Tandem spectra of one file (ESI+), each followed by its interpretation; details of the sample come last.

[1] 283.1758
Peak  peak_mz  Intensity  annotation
1  89.0597  100  C4H9O2+ from *CCOCCO
2  133.0859  47  C6H13O3+ from *CCOCCOCCO
3  136.0618  42
4  177.1119  8  C8H17O4+ from *CCOCCOCCOCCO
5  238.0528  11
Interpretation: Hexaethylene glycol, OCCOCCOCCOCCOCCOCCO; C12H26O7, [M+H]+. No standard was run. Likely class: Organooxygen compounds. (p = 1.00). Eluted at 6.0 min.
Candidates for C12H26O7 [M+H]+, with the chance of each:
Hexaethylene glycol, OCCOCCOCCOCCOCCOCCO (1.00)
not listed (0.00)

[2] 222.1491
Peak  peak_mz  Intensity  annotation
1  107.0857  1  C8H11+
2  119.0492  3  C8H7O+
3  119.0855  3  C9H11+
4  123.1169  1  C9H15+ loss of C4H5NO2
5  145.0649  4  C10H9O+ loss of C3H11NO
6  151.1119  2  C10H15O+ loss of C3H5NO
7  163.0385  1
8  163.0755  20  C10H11O2+ loss of C3H9N
9  169.1222  4  C10H17O2+ loss of C3H3N
10  175.9515  1
11  176.1069  1  C11H14NO+ loss of C2H6O
12  176.1431  7  C12H18N+ loss of CH2O2
13  178.1226  4  C11H16NO+ loss of C2H4O
14  186.1289  1  C13H16N+ loss of 2 H2O
15  193.9627  1
16  204.1030  5
17  204.1384  22  C13H18NO+ loss of H2O
18  222.1490  100  precursor
Interpretation: Ion formula C13H20NO2+; adduct and structure open. (p = 0.96). Eluted at 6.1 min.

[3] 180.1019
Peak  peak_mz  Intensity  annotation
1  106.0651  3
2  107.0856  15  C8H11+ loss of C2H3NO2
3  134.0964  30  C9H12N+ loss of CH2O2
4  135.0551  4
5  152.1071  100  C9H14NO+ loss of CO
6  153.0657  5
7  162.1275  4
8  180.1019  80  precursor
Interpretation: fusaric acid, CCCCc1ccc(C(=O)O)nc1; C10H13NO2, [M+H]+. No standard was run. Likely class: Pyridines and derivatives. (p = 0.92). Eluted at 6.1 min.
Candidates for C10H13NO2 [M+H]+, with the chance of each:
fusaric acid, CCCCc1ccc(C(=O)O)nc1 (0.92)
not listed (0.08)

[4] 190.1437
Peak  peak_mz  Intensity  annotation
1  88.0394  26  C3H6NO2+
2  95.0855  37  C7H11+ loss of C2H9NO3
3  109.1012  9  C8H13+ loss of CH7NO3
4  112.1121  71  C7H14N+ loss of C2H6O3
5  119.0854  4  C9H11+ loss of H9NO3
6  121.9663  12
7  126.1276  10  C8H16N+ loss of CH2O2 + H2O
8  130.1227  100  C7H16NO+ loss of C2H4O2
9  137.0960  13  C9H13O+ loss of 2 H2O + NH3
10  148.9768  5
11  154.1227  13  C9H16NO+ loss of 2 H2O
12  155.1068  6  C9H15O2+ loss of H2O + NH3
13  166.0230  7
14  166.9439  4
15  166.9868  7
16  172.0063  9
17  172.1332  45  C9H18NO2+ loss of H2O
18  190.1435  26  precursor
Interpretation: C9H20NO3+; most likely C9H19NO3 as [M+H]+. No structure assigned. (p = 0.99). Eluted at 6.1 min.
Candidates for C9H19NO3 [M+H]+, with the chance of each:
CCCCCC(O)C(N)CC(=O)O (in silico) (0.19)
CCCCC(O)CC(N)CC(=O)O (in silico) (0.03)
not listed (0.78)

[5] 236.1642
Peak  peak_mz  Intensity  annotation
1  84.9597  4
2  114.9800  10
3  132.9909  24
4  153.9483  6
5  158.0965  76  C11H12N+ loss of C3H10O2
6  171.9588  25
7  189.9692  32
8  190.1230  5  C12H16NO+ loss of C2H6O
9  194.9749  13
10  200.1433  57  C14H18N+ loss of 2 H2O
11  212.9481  7
12  212.9855  15
13  218.1193  33
14  218.1540  100  C14H20NO+ loss of H2O
15  236.1648  58  precursor
Interpretation: Ion formula C14H22NO2+; adduct and structure open. (p = 0.96). Eluted at 6.1 min.
